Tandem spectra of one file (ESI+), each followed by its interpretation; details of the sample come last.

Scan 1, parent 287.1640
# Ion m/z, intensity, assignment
287.164, 9999, C18H23O3+ (precursor)
269.153, 4731, C18H21O2+ loss of H2O
227.143, 3093, C16H19O+ loss of C2H4O2
209.132, 2812, C16H17+ loss of C2H6O3
129.070, 2384, C10H9+
145.101, 2325, C11H13+
91.054, 2257, C7H7+
241.158, 2204, C17H21O+ loss of CH2O2
117.070, 2158, C9H9+
167.085, 2070, C13H11+
157.101, 2043, C12H13+
105.070, 2021, C8H9+
131.085, 2014, C10H11+
181.101, 1997, C14H13+
Annotation?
Composition C18H23O3+; not identified further. Retention 248 s.

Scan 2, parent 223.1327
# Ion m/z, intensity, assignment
181.122, 9999, C11H17O2+ loss of C2H2O
159.117, 6210, C12H15+ loss of CH2O2 + H2O
163.112, 4829, C11H15O+ loss of C2H4O2
205.122, 4426, C13H17O2+ loss of H2O
135.117, 4062, C10H15+ loss of C3H4O3
223.133, 3308, C13H19O3+ (precursor)
119.085, 3132, C9H11+
139.075, 2988, C8H11O2+ loss of C5H8O
107.085, 2693, C8H11+
125.096, 2189, C8H13O+ loss of C5H6O2
177.127, 1918, C12H17O+ loss of CH2O2
153.127, 1899, C10H17O+ loss of C3H2O2
121.101, 1310, C9H13+
147.080, 1306, C10H11O+ loss of C3H8O2
Which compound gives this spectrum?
Composition C13H19O3+; not identified further. Retention 249 s.

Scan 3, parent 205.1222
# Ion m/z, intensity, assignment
145.101, 9999, C11H13+ loss of C2H4O2
205.122, 7504, C13H17O2+ (precursor)
187.112, 4934, C13H15O+ loss of H2O
169.101, 4487, C13H13+ loss of 2 H2O
58.066, 4204, 
117.070, 3432, C9H9+ loss of C4H8O2
159.117, 3171, C12H15+ loss of CH2O2
91.054, 2973, C7H7+
131.085, 2771, C10H11+ loss of C3H6O2
143.085, 2008, C11H11+ loss of C2H6O2
141.070, 1750, C11H9+ loss of C2H8O2
105.070, 1529, C8H9+
67.055, 1230, C5H7+
159.081, 992, C11H11O+ loss of C2H6O
Identity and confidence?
Composition C13H17O2+; not identified further. Retention 295 s.

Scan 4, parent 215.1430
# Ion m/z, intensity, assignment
215.143, 9999, C15H19O+ (precursor)
131.085, 2798, C10H11+ loss of C5H8O
197.132, 2578, C15H17+ loss of H2O
155.085, 1550, C12H11+ loss of C3H8O
169.101, 1545, C13H13+ loss of C2H6O
157.101, 1522, C12H13+ loss of C3H6O
117.070, 1361, C9H9+ loss of C6H10O
173.132, 1299, C13H17+ loss of C2H2O
129.070, 1098, C10H9+ loss of C5H10O
145.101, 1045, C11H13+ loss of C4H6O
171.117, 1022, C13H15+ loss of C2H4O
173.096, 1014, C12H13O+ loss of C3H6
187.148, 918, C14H19+ loss of CO
159.080, 751, C11H11O+ loss of C4H8
What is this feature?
Composition C15H19O+; not identified further. Retention 282 s.

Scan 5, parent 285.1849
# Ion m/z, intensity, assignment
285.184, 9999, C19H25O2+ (precursor)
93.070, 5585, C7H9+
95.085, 4021, C7H11+
91.054, 3916, C7H7+
143.085, 3764, C11H11+
157.101, 3305, C12H13+
129.070, 3296, C10H9+
119.086, 2995, C9H11+
105.070, 2812, C8H9+
81.070, 2715, C6H9+
131.085, 2641, C10H11+
183.117, 2627, C14H15+
79.054, 2612, C6H7+
117.070, 2477, C9H9+
Identity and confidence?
Composition C19H25O2+; not identified further. Retention 280 s.

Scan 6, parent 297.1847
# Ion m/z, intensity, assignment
297.185, 9999, C20H25O2+ (precursor)
279.174, 2442, C20H23O+ loss of H2O
169.101, 1816, C13H13+
183.117, 1712, C14H15+
195.117, 1594, C15H15+
237.164, 1476, C18H21+ loss of C2H4O2
261.164, 1316, C20H21+ loss of 2 H2O
155.085, 1280, C12H11+
181.101, 1171, C14H13+
251.179, 1096, C19H23+ loss of CH2O2
213.127, 1067, C15H17O+ loss of C5H8O
209.133, 1011, C16H17+ loss of C4H8O2
145.101, 943, C11H13+
129.070, 942, C10H9+
What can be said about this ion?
Composition C20H25O2+; not identified further. Retention 263 s.

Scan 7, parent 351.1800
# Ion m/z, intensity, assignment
181.122, 9999, C11H17O2+
163.112, 4060, C11H15O+
125.060, 2459, C7H9O2+
217.122, 863, C14H17O2+
121.101, 641, C9H13+
157.101, 586, C12H13+
185.096, 584, C13H13O+
351.178, 544, C19H27O6+ (precursor)
57.070, 514, C4H9+
235.133, 476, C14H19O3+
179.070, 435, C10H11O3+
Best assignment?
Tentative composition C19H27O6+. Retention 246 s.
Ranked candidates for C19H26O6 [M+H]+: CC(=CC=C(O)C(=O)O)C(=O)CCC1C(=O)CCC2(C)C(O)CCC12: 24%; other: 76%

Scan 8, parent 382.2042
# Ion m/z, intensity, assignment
126.022, 9999, C2H8NO3S+
159.117, 1655, C12H15+
257.190, 1631, C18H25O+
239.179, 1483, C18H23+
173.132, 1343, C13H17+
131.086, 878, C10H11+
145.101, 757, C11H13+
183.116, 682, 
197.133, 645, 
157.101, 604, C12H13+
105.070, 592, C8H9+
117.070, 572, C9H9+
133.101, 539, C10H13+
171.117, 454, C13H15+
What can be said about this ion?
Level 3: related to FA 20:4 amide of taurine, with -C2H6 (-30.0470 Da). 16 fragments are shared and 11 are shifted. So [M+H]+ of C20H31NO4S. The scaffold is a hypothesis. Retention 280 s.

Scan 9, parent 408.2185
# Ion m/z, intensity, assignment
126.022, 9999, C2H8NO3S+
283.205, 5195, C20H27O+
408.217, 3088, C22H34NO4S+ (precursor)
265.195, 2693, C20H25+
117.070, 2082, C9H9+
199.148, 2007, C15H19+
131.085, 1959, C10H11+
185.132, 1821, C14H17+
86.096, 1764, 
171.117, 1529, C13H15+
241.195, 1437, C18H25+
173.133, 1393, C13H17+
93.070, 1388, C7H9+
129.070, 1333, C10H9+
Best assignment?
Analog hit: FA 20:5 amide of taurine | [M+H]+ | delta -2.0157 | -H2. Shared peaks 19, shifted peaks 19. Likely C22H33NO4S, observed as [M+H]+. Reads as two fewer hydrogens (one more ring or double bond). Treat the relationship as a lead only. Retention 291 s.

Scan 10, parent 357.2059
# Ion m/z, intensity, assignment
357.206, 9999, C22H29O4+ (precursor)
107.049, 5893, C7H7O+
79.054, 5014, C6H7+
339.195, 4572, C22H27O3+ loss of H2O
81.070, 4477, C6H9+
105.070, 4045, C8H9+
131.085, 3862, C10H11+
109.065, 3833, C7H9O+
93.070, 3703, C7H9+
119.085, 3691, C9H11+
91.054, 3459, C7H7+
145.101, 3298, C11H13+
129.070, 3225, C10H9+
95.085, 2998, C7H11+
Identity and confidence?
Composition C22H29O4+; not identified further. Retention 258 s.

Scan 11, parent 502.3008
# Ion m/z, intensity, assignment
322.237, 9999, C19H32NO3+
304.227, 7084, C19H30NO2+
193.159, 5107, C13H21O+
57.070, 3462, C4H9+
94.065, 3200, C6H8N+
112.076, 3034, C6H10NO+
127.112, 2785, C8H15O+
484.291, 2475, C25H42NO8+ loss of H2O
82.065, 2474, C5H8N+
80.050, 2107, C5H6N+
340.248, 1810, C19H34NO4+
85.028, 1618, C4H5O2+
98.060, 1568, C5H8NO+
60.045, 1533, C2H6NO+
Best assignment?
C25H44NO9+; most likely C25H43NO9 as [M+H]+. No structure assigned. Retention 250 s.

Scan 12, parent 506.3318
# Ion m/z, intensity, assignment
308.258, 9999, C19H34NO2+
470.311, 2185, C25H44NO7+ loss of 2 H2O
82.065, 2095, C5H8N+
290.247, 1791, 
97.101, 1027, C7H13+
94.065, 952, C6H8N+
93.070, 914, C7H9+
85.028, 841, C4H5O2+
326.270, 776, C19H36NO3+
181.158, 660, C12H21O+
278.248, 646, C18H32NO+
83.086, 607, C6H11+
110.060, 592, C6H8NO+
112.076, 559, C6H10NO+
What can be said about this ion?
C25H48NO9+; most likely C25H47NO9 as [M+H]+. No structure assigned. Retention 251 s.

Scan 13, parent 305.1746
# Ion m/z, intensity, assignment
245.154, 9999, C16H21O2+ loss of C2H4O2
305.173, 5654, C18H25O4+ (precursor)
109.065, 4023, C7H9O+
81.070, 3923, C6H9+
149.096, 3899, C10H13O+
93.070, 2861, C7H9+
79.054, 2352, C6H7+
287.163, 2132, C18H23O3+ loss of H2O
107.049, 2093, C7H7O+
105.070, 2092, C8H9+
131.085, 2033, C10H11+
117.070, 1805, C9H9+
91.054, 1745, C7H7+
145.101, 1728, C11H13+
Best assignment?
Level 3: related to the [M+H-H2O]+ ion of 12,15-dihydroxy-7-methyl-8-oxabicyclo[11.3.0]hexadeca-2,10-dien-9-one, CC1CCCC=CC2CC(O)CC2C(O)C=CC(=O)O1, with +C2H2O (+42.0106 Da). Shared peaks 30, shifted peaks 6. That gives C18H25O4+. Reads as an acetyl group added. The link is tentative. Retention 263 s.

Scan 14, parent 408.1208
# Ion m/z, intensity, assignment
86.096, 9999, C5H12N+
140.037, 5112, C3H10NO3S+
58.066, 4819, C3H8N+
252.006, 4743, C9H7F3O3S+•
101.060, 2578, C5H9O2+
129.055, 1504, C6H9O3+
87.100, 1398, 
57.070, 1255, C4H9+
111.044, 1219, C6H7O2+
91.054, 1171, C7H7+
71.086, 1152, C5H11+
119.086, 983, C9H11+
81.070, 934, C6H9+
83.049, 875, C5H7O+
Which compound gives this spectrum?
Level 4: C16H20F3N3O4S | [M+H]+. Retention 266 s.

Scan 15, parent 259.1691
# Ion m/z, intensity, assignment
259.169, 9999, C17H23O2+ (precursor)
131.085, 2362, C10H11+
241.158, 2330, C17H21O+ loss of H2O
199.148, 2142, C15H19+ loss of C2H4O2
145.101, 2102, C11H13+
157.101, 1991, C12H13+
117.070, 1786, C9H9+
171.117, 1638, C13H15+ loss of C4H8O2
223.148, 1545, C17H19+ loss of 2 H2O
143.086, 1350, C11H11+
213.163, 1301, C16H21+ loss of CH2O2
159.117, 1283, C12H15+
129.070, 1268, C10H9+
197.132, 1204, C15H17+ loss of C2H6O2
Annotation?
Composition C17H23O2+; not identified further. Retention 292 s.

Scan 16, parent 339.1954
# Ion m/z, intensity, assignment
339.194, 9999, C22H27O3+ (precursor)
81.070, 3542, C6H9+
321.184, 3210, C22H25O2+ loss of H2O
109.065, 3161, C7H9O+
131.085, 3156, C10H11+
161.096, 2790, C11H13O+
129.070, 2715, C10H9+
105.070, 2676, C8H9+
79.054, 2536, C6H7+
67.055, 2130, C5H7+
95.085, 2126, C7H11+
167.085, 1980, C13H11+
117.070, 1976, C9H9+
91.054, 1975, C7H7+
What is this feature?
Composition C22H27O3+; not identified further. Retention 279 s.

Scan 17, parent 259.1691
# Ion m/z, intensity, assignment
259.169, 9999, C17H23O2+ (precursor)
131.085, 3625, C10H11+
241.159, 2868, C17H21O+ loss of H2O
223.148, 2656, C17H19+ loss of 2 H2O
117.070, 2646, C9H9+
145.101, 2018, C11H13+
157.101, 1983, C12H13+
199.148, 1756, C15H19+ loss of C2H4O2
91.054, 1369, C7H7+
181.101, 1198, C14H13+ loss of C3H10O2
197.132, 1189, C15H17+ loss of C2H6O2
213.163, 1127, C16H21+ loss of CH2O2
171.117, 1045, C13H15+ loss of C4H8O2
143.085, 1005, C11H11+
What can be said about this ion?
Composition C17H23O2+; not identified further. Retention 268 s.

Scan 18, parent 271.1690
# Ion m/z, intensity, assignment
271.169, 9999, C18H23O2+ (precursor)
211.148, 4719, C16H19+ loss of C2H4O2
169.101, 2910, C13H13+
253.158, 2097, C18H21O+ loss of H2O
143.085, 1964, C11H11+
157.101, 1911, C12H13+
155.085, 1656, C12H11+
129.070, 1627, C10H9+
183.117, 1595, C14H15+ loss of C4H8O2
131.085, 1499, C10H11+
171.117, 1474, C13H15+
145.101, 1470, C11H13+
117.070, 1407, C9H9+
173.096, 1352, C12H13O+ loss of C6H10O
Identity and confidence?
Composition C18H23O2+; not identified further. Retention 262 s.

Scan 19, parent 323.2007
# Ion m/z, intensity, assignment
323.201, 9999, C22H27O2+ (precursor)
137.060, 3557, C8H9O2+
305.190, 2273, C22H25O+ loss of H2O
263.180, 1896, C20H23+ loss of C2H4O2
81.070, 1852, C6H9+
79.054, 1756, C6H7+
93.070, 1605, C7H9+
181.101, 1571, C14H13+
129.070, 1567, C10H9+
105.070, 1527, C8H9+
91.054, 1490, C7H7+
95.085, 1416, C7H11+
131.085, 1372, C10H11+
107.085, 1371, C8H11+
Which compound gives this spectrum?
Composition C22H27O2+; not identified further. Retention 280 s.

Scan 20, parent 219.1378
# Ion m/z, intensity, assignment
219.138, 9999, C14H19O2+ (precursor)
159.117, 7172, C12H15+ loss of C2H4O2
91.054, 5707, C7H7+
201.127, 3903, C14H17O+ loss of H2O
183.117, 3801, C14H15+ loss of 2 H2O
131.085, 2961, C10H11+ loss of C4H8O2
117.070, 2785, C9H9+
173.132, 2448, C13H17+ loss of CH2O2
141.070, 2386, C11H9+ loss of C3H10O2
157.101, 2075, C12H13+ loss of C2H6O2
105.070, 1914, C8H9+
119.085, 1897, C9H11+
173.096, 1854, C12H13O+ loss of C2H6O
145.101, 1775, C11H13+ loss of C3H6O2
Best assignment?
Composition C14H19O2+; not identified further. Retention 267 s.

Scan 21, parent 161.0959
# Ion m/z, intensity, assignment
161.096, 9999, C11H13O+ (precursor)
117.070, 6869, C9H9+ loss of C2H4O
91.054, 6699, C7H7+ loss of C4H6O
105.070, 3801, C8H9+ loss of C3H4O
119.085, 3166, C9H11+ loss of C2H2O
143.085, 2656, C11H11+ loss of H2O
133.101, 2297, C10H13+ loss of CO
128.062, 839, C10H8+•
105.033, 716, C7H5O+ loss of C4H8
67.055, 524, C5H7+ loss of C6H6O
131.085, 513, C10H11+ loss of CH2O
79.054, 457, C6H7+ loss of C5H6O
55.018, 424, C3H3O+
93.070, 399, C7H9+ loss of C4H4O
Identity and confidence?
Composition C11H13O+; not identified further. Retention 272 s.

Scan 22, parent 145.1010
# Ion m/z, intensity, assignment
145.101, 9999, C11H13+ (precursor)
117.070, 3381, C9H9+ loss of C2H4
122.019, 2549, 
105.070, 1197, C8H9+ loss of C3H4
130.078, 975, C10H10+•
91.054, 965, C7H7+ loss of C4H6
143.085, 379, 
115.054, 310, C9H7+ loss of C2H6
67.054, 295, C5H7+ loss of C6H6
97.008, 280, 
121.966, 215, 
79.054, 214, C6H7+ loss of C5H6
129.070, 164, C10H9+ loss of CH4
116.062, 159, 
What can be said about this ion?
Composition C11H13+; not identified further. Retention 254 s.
Ranked candidates for C11H14O [M+H-H2O]+: 4-methyl-1,2,3,4-tetrahydronaphthalen-1-ol, CC1CCC(O)c2ccccc21: 4%; 1-methyl-3,4-dihydro-2H-naphthalen-1-ol, CC1(O)CCCc2ccccc21: 4%; 2,2-dimethyl-1,3-dihydroinden-1-ol, CC1(C)Cc2ccccc2C1O: 3%; other: 89%

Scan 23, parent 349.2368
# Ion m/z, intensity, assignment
83.049, 9999, C5H7O+
71.049, 9287, C4H7O+
113.060, 9045, C6H9O2+
257.190, 8886, C18H25O+ loss of C3H8O3
81.070, 7959, C6H9+
173.132, 7890, C13H17+
67.055, 7475, C5H7+
133.101, 7399, C10H13+
349.238, 7053, C21H33O4+ (precursor)
131.085, 6863, C10H11+
93.070, 6580, C7H9+
105.070, 6113, C8H9+
145.101, 6044, C11H13+
135.080, 5954, C9H11O+
What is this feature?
Tentative composition C21H33O4+. Retention 287 s.

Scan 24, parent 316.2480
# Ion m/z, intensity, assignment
85.028, 9999, C4H5O2+
316.248, 3767, C17H34NO4+ (precursor)
257.174, 1503, C14H25O4+ loss of C3H9N
298.188, 1240, 
60.081, 936, C3H10N+
71.086, 629, C5H11+
81.070, 539, C6H9+
280.178, 473, 
186.136, 448, 
What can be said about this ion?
Fragments are those of a acylcarnitine. Mass fits CAR 10:0, C17H33NO4, as [M+H]+. Retention 277 s.

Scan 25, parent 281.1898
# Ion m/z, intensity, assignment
281.190, 9999, C20H25O+ (precursor)
263.179, 2820, C20H23+ loss of H2O
197.132, 1688, C15H17+ loss of C5H8O
209.132, 1233, C16H17+ loss of C4H8O
221.132, 1101, C17H17+ loss of C3H8O
169.101, 1008, C13H13+
183.117, 1003, C14H15+ loss of C6H10O
207.117, 946, C16H15+ loss of C4H10O
195.117, 911, C15H15+ loss of C5H10O
193.101, 862, C15H13+ loss of C5H12O
155.085, 837, C12H11+
181.101, 760, C14H13+
237.164, 753, C18H21+ loss of C2H4O
167.085, 714, C13H11+
Best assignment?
Composition C20H25O+; not identified further. Retention 268 s.

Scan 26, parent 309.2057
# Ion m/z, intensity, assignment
135.080, 9999, C9H11O+
163.075, 4370, C10H11O2+
309.206, 3921, C18H29O4+ (precursor)
93.070, 3647, C7H9+
107.049, 3586, C7H7O+
291.195, 3349, C18H27O3+ loss of H2O
145.065, 3281, C10H9O+
117.070, 2873, C9H9+
95.085, 2512, C7H11+
91.054, 1976, C7H7+
109.065, 1896, C7H9O+
81.070, 1445, C6H9+
79.054, 1346, C6H7+
181.086, 1088, C10H13O3+
Which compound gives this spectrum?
Composition C18H29O4+; not identified further. Retention 276 s.

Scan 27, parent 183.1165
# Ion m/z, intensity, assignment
183.117, 9999, C14H15+ (precursor)
141.070, 4860, C11H9+ loss of C3H6
155.085, 2588, C12H11+ loss of C2H4
168.093, 815, C13H12+•
117.070, 616, C9H9+ loss of C5H6
58.066, 568, 
91.054, 521, C7H7+ loss of C7H8
119.085, 475, C9H11+ loss of C5H4
67.055, 471, C5H7+
129.070, 426, C10H9+ loss of C4H6
105.070, 359, C8H9+ loss of C6H6
154.078, 281, 
137.096, 258, 
115.054, 240, C9H7+ loss of C5H8
Annotation?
Composition C14H15+; not identified further. Retention 271 s.

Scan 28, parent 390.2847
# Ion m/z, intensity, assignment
104.071, 9999, 
86.060, 2178, 
390.279, 1233, 
234.133, 1083, C10H20NO5+
246.206, 740, C13H28NO3+
Identity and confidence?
Formula only (level 4): ion C20H40NO6+; adduct uncertain. Retention 252 s.

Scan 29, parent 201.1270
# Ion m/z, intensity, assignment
201.127, 9999, C14H17O+ (precursor)
117.070, 2303, C9H9+ loss of C5H8O
157.101, 2127, C12H13+ loss of C2H4O
183.117, 2075, C14H15+ loss of H2O
131.085, 1669, C10H11+ loss of C4H6O
155.085, 1396, C12H11+ loss of C2H6O
145.101, 1280, C11H13+ loss of C3H4O
141.070, 1158, C11H9+ loss of C3H8O
173.132, 974, C13H17+ loss of CO
159.117, 915, C12H15+ loss of C2H2O
129.070, 620, C10H9+ loss of C4H8O
159.080, 531, C11H11O+ loss of C3H6
91.054, 523, C7H7+
145.065, 434, C10H9O+ loss of C4H8
What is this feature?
Composition C14H17O+; not identified further. Retention 271 s.

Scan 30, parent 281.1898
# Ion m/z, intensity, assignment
281.190, 9999, C20H25O+ (precursor)
263.179, 2719, C20H23+ loss of H2O
197.132, 1189, C15H17+ loss of C5H8O
221.132, 929, C17H17+ loss of C3H8O
207.117, 890, C16H15+ loss of C4H10O
237.164, 873, C18H21+ loss of C2H4O
169.101, 815, C13H13+
183.116, 677, C14H15+ loss of C6H10O
181.101, 645, C14H13+
195.117, 559, C15H15+ loss of C5H10O
167.085, 532, C13H11+
197.096, 514, C14H13O+ loss of C6H12
179.085, 510, C14H11+
155.086, 509, C12H11+
Identity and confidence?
Composition C20H25O+; not identified further. Retention 291 s.

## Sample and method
Source given for the study: environmental samples
MS platform: Q Exactive
Method: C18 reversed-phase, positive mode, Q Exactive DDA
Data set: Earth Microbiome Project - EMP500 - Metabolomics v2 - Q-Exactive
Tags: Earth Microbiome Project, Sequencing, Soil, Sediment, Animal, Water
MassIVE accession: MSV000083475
